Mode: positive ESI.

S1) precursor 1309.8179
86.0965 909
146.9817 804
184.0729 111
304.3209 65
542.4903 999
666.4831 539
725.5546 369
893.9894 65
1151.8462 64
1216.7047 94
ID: Unknown. Observed at 529 s.

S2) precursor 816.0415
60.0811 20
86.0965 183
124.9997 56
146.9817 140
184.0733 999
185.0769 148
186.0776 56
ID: Unknown. Observed at 536 s.

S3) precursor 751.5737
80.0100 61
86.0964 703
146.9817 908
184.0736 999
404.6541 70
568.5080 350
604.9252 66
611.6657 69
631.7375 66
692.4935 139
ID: Ion formula C41H81N2NaO6P+; adduct and structure open. Class: Sphingolipids. Observed at 546 s.
Fragment ions: 80.0100 C2H3NNaO+ | 86.0964 C5H12N+ | 146.9817 C2H5NaO4P+

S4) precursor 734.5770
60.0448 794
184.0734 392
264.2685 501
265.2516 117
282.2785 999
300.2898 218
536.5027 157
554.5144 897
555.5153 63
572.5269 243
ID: C40H79NO10, [M+H]+: HexCer 34:0;O4 or an isomer (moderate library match). Compound class: hexosylceramide. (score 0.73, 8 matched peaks). Observed at 554 s.
Fragment ions: 264.2685 C18H34N+ | 265.2516 C18H33O+ | 282.2785 C18H36NO+ | 300.2898 C18H38NO2+ | 536.5027 C34H66NO3+ | 554.5144 C34H68NO4+ | 572.5269 C34H70NO5+

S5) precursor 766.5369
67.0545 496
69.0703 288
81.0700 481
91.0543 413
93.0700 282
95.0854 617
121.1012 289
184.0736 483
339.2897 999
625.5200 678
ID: Ion formula C43H77NO8P+; adduct and structure open. Class: Glycerophospholipids. Observed at 555 s.
Fragment ions: 67.0545 C5H7+ | 69.0703 C5H9+ | 81.0700 C6H9+ | 91.0543 C7H7+ | 93.0700 C7H9+ | 95.0854 C7H11+ | 121.1012 C9H13+ | 184.0736 C5H15NO4P+ | 339.2897 C21H39O3+ | 625.5200 C41H69O4+
